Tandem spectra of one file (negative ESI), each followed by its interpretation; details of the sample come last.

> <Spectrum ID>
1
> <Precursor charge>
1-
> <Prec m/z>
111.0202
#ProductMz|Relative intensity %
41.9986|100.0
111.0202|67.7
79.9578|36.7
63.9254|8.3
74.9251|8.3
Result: Ion formula C4H3N2O2-; adduct and structure open. RT = 3.0 min Collision energy 77.
Annotated peaks: 111.0202: C4H3N2O2- (precursor); 41.9986: CNO- (C3H3NO lost)

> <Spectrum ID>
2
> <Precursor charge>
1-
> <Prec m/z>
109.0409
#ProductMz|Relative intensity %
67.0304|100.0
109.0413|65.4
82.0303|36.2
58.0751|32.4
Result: Likely formula C5H6N2O ([M-H]-, ion C5H5N2O-). RT = 2.9 min Collision energy 77.
Possible structures for C5H6N2O [M-H]- (probability): 0.30 1-Acetylimidazole, CC(=O)n1ccnc1; 0.70 not listed
Annotated peaks: 109.0413: C5H5N2O- (precursor); 82.0303: C4H4NO- (HCN lost); 67.0304: C3H3N2- (C2H2O lost)

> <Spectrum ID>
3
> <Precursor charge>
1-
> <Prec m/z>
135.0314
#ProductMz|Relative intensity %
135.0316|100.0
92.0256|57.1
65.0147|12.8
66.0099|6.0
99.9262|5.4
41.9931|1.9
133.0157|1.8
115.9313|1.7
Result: Ion formula C5H3N4O-; adduct and structure open. Class: Imidazopyrimidines. RT = 2.9 min Collision energy 77.
Annotated peaks: 135.0316: C5H3N4O- (precursor); 92.0256: C4H2N3- (HNCO lost); 65.0147: C3HN2- (C2H2N2O lost)

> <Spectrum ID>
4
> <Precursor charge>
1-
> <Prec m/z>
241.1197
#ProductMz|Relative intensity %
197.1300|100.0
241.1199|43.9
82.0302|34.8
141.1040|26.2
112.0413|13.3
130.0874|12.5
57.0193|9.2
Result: Likely formula C11H18N2O4 ([M-H]-, ion C11H17N2O4-). Class: Carboxylic acids and derivatives. RT = 3.0 min Collision energy 77.
Possible structures for C11H18N2O4 [M-H]- (probability): 0.41 Pyroglutamylleucine, CC(C)CC(NC(=O)C1CCC(=O)N1)C(=O)O; 0.28 PyroglutamylIsoleucine, CCC(C)C(NC(=O)C1CCC(=O)N1)C(=O)O; 0.05 2-[(5-oxopyrrolidine-2-carbonyl)amino]hexanoic acid, CCCCC(NC(=O)C1CCC(=O)N1)C(=O)O; 0.26 not listed
Annotated peaks: 241.1199: C11H17N2O4- (precursor); 197.1300: C10H17N2O2- (CO2 lost); 141.1040: C7H13N2O-; 130.0874: C6H12NO2-; 112.0413: C5H6NO2-; 82.0302: C4H4NO-

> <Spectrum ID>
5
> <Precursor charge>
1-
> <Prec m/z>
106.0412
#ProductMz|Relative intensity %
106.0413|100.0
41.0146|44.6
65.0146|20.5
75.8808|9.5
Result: Likely formula C5H5N3 ([M-H]-, ion C5H4N3-). RT = 3.0 min Collision energy 77.
Annotated peaks: 106.0413: C5H4N3- (precursor); 65.0146: C3HN2- (C2H3N lost)

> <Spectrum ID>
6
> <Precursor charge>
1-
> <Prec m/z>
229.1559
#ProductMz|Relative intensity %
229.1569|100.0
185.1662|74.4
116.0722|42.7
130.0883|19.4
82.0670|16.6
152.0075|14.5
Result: Likely formula C11H22N2O3 ([M-H]-, ion C11H21N2O3-). Class: Carboxylic acids and derivatives. RT = 2.9 min Collision energy 77.
Annotated peaks: 229.1569: C11H21N2O3- (precursor); 185.1662: C10H21N2O- (CO2 lost); 130.0883: C6H12NO2- (C5H9NO lost); 116.0722: C5H10NO2-; 82.0670: C5H8N-

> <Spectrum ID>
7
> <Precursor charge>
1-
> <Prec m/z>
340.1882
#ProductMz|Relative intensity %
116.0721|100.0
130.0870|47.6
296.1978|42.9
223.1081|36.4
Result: Ion formula C16H26N3O5-; adduct and structure open. RT = 2.9 min Collision energy 77.
Annotated peaks: 296.1978: C15H26N3O3- (CO2 lost); 223.1081: C11H15N2O3-; 130.0870: C6H12NO2-; 116.0721: C5H10NO2-

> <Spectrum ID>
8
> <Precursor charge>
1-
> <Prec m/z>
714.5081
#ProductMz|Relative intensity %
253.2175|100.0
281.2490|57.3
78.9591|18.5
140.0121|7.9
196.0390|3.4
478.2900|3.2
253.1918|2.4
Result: Lipid: PE 16:1_18:1 (C39H74NO8P, [M-H]-). Chain lengths come from the fragments; sn-positions and double-bond positions are open. RT = 2.9 min Collision energy 77.
Annotated peaks: 281.2490: C18H33O2-; 253.2175: C16H29O2-; 140.0121: C2H7NO4P-; 78.9591: O3P-

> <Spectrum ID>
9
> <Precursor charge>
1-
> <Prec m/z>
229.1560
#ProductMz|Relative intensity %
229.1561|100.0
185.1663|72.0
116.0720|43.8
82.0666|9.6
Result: Likely formula C11H22N2O3 ([M-H]-, ion C11H21N2O3-). Class: Carboxylic acids and derivatives. RT = 3.0 min Collision energy 77.
Possible structures for C11H22N2O3 [M-H]- (probability): 0.27 Leucylvaline, CC(C)CC(N)C(=O)NC(C(=O)O)C(C)C; 0.12 H-Ile-Val-OH, CCC(C)C(N)C(=O)NC(C(=O)O)C(C)C; 0.61 not listed
Annotated peaks: 229.1561: C11H21N2O3- (precursor); 185.1663: C10H21N2O- (CO2 lost); 116.0720: C5H10NO2-; 82.0666: C5H8N-

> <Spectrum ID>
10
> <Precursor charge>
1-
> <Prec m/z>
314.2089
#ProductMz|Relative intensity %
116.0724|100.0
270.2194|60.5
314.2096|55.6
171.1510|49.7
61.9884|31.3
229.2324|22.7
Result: Ion formula C15H28N3O4-; adduct and structure open. Class: Polypeptides. RT = 3.0 min Collision energy 77.
Annotated peaks: 314.2096: C15H28N3O4- (precursor); 270.2194: C14H28N3O2- (CO2 lost); 171.1510: C9H19N2O-; 116.0724: C5H10NO2-

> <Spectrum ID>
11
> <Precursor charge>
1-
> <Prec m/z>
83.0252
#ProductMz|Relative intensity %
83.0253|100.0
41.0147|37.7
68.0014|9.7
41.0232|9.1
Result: Likely formula C3H4N2O ([M-H]-, ion C3H3N2O-). RT = 2.9 min Collision energy 77.
Possible structures for C3H4N2O [M-H]- (probability): 0.43 N-cyanoacetamide, CC(=O)NC#N; 0.57 not listed
Annotated peaks: 83.0253: C3H3N2O- (precursor); 68.0014: C2N2O-•

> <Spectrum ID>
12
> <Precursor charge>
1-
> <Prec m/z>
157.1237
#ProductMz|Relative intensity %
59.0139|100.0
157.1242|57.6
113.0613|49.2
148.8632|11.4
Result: Likely formula C9H18O2 ([M-H]-, ion C9H17O2-). RT = 2.9 min Collision energy 77.
Possible structures for C9H18O2 [M-H]- (probability): 0.28 Heptyl acetate, CCCCCCCOC(C)=O; 0.72 not listed
Annotated peaks: 157.1242: C9H17O2- (precursor); 113.0613: C6H9O2- (C3H8 lost); 59.0139: C2H3O2- (C7H14 lost)

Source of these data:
Sample origin: Escherichia coli
Mass spectrometer: Thermo Orbitrap Exploris 240
This injection: time: 0 h; dose: 4x MIC; strain: clinical isolate; material: bacterial cell pellet
Title: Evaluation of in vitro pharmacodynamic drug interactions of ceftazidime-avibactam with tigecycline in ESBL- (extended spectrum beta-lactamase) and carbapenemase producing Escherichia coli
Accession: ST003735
